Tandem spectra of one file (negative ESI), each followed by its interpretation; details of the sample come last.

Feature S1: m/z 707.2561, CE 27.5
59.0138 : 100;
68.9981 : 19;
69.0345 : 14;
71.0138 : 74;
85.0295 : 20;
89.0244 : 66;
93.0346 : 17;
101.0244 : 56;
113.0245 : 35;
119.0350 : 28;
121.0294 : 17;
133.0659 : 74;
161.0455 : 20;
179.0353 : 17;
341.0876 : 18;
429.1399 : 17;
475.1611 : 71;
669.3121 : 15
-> Likely formula C34H44O16 ([M-H]-, ion C34H43O16-). Estimated probability 0.84.
Chance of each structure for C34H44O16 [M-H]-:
C=CCc1ccc(OC2OC(COC(=O)CC=CC3C(C(=O)OC)=COC(OC4OC(CO)C(O)C(O)C4O)C3C=C)C(O)C(O)C2O)cc1 (in silico): 0.15
something else: 0.85
Peaks:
59.0138 C2H3O2-
68.9981 C3HO2-
69.0345 C4H5O-
71.0138 C3H3O2-
85.0295 C4H5O2-
89.0244 C3H5O3-
93.0346 C6H5O-
101.0244 C4H5O3-
113.0245 C5H5O3-
119.0350 C4H7O4-
121.0294 C7H5O2-
133.0659 C9H9O-
161.0455 C6H9O5-
179.0353 C9H7O4-
341.0876 C15H17O9-
429.1399 C19H25O11-
475.1611 C24H27O10-

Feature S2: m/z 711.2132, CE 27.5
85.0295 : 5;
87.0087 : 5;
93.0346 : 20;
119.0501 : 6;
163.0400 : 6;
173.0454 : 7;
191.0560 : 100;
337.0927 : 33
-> Ion formula C32H39O18-; adduct and structure open. Estimated probability 0.97.
Peaks:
85.0295 C4H5O2-
87.0087 C3H3O3-
93.0346 C6H5O-
119.0501 C8H7O-
163.0400 C9H7O3-
173.0454 C7H9O5-
191.0560 C7H11O6-
337.0927 C16H17O8-

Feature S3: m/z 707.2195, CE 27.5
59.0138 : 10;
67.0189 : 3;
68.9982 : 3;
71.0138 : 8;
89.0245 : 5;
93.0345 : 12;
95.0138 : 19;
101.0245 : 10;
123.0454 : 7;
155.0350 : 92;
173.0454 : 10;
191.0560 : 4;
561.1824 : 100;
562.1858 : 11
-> Ion formula C33H39O17-; adduct and structure open. Estimated probability 0.95.
Peaks:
59.0138 C2H3O2-
71.0138 C3H3O2-
89.0245 C3H5O3-
93.0345 C6H5O-
95.0138 C5H3O2-
101.0245 C4H5O3-
123.0454 C7H7O2-
155.0350 C7H7O4-
173.0454 C7H9O5-
191.0560 C7H11O6-
561.1824 C24H33O15-

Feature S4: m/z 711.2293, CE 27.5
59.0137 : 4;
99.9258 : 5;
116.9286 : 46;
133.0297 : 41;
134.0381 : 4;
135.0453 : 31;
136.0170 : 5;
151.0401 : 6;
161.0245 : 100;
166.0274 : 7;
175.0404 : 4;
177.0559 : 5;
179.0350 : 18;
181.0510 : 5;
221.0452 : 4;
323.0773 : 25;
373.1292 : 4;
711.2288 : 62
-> Likely formula C36H40O15 ([M-H]-, ion C36H39O15-). Estimated probability 0.97.
Peaks:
133.0297 C8H5O2-
135.0453 C8H7O2-
151.0401 C8H7O3-
161.0245 C9H5O3-
175.0404 C10H7O3-
177.0559 C10H9O3-
179.0350 C9H7O4-
181.0510 C9H9O4-
323.0773 C15H15O8-
373.1292 C20H21O7-
711.2288 precursor

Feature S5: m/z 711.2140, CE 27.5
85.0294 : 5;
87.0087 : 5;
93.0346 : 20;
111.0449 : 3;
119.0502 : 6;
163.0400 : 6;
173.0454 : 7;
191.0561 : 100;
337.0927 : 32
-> Ion formula C32H39O18-; adduct and structure open. Estimated probability 0.97.
Peaks:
85.0294 C4H5O2-
87.0087 C3H3O3-
93.0346 C6H5O-
119.0502 C8H7O-
163.0400 C9H7O3-
173.0454 C7H9O5-
191.0561 C7H11O6-
337.0927 C16H17O8-

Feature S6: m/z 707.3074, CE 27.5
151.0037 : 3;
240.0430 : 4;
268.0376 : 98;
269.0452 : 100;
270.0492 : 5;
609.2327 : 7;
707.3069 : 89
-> Unknown.

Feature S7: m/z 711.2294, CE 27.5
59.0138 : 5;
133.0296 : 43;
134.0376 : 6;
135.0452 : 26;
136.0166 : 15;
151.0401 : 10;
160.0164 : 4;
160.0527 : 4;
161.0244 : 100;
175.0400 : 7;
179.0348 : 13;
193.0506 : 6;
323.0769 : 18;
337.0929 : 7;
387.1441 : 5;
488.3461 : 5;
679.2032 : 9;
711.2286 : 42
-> Likely formula C36H40O15 ([M-H]-, ion C36H39O15-). Estimated probability 0.98.
Peaks:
59.0138 C2H3O2-
133.0296 C8H5O2-
135.0452 C8H7O2-
136.0166 C7H4O3-•
151.0401 C8H7O3-
161.0244 C9H5O3-
175.0400 C10H7O3-
179.0348 C9H7O4-
193.0506 C10H9O4-
323.0769 C15H15O8-
337.0929 C16H17O8-
679.2032 C35H35O14- (CH4O lost)
711.2286 precursor

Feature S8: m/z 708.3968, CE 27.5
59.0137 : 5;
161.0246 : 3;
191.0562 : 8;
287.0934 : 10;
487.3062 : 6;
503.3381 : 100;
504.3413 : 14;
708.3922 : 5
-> Not annotated.
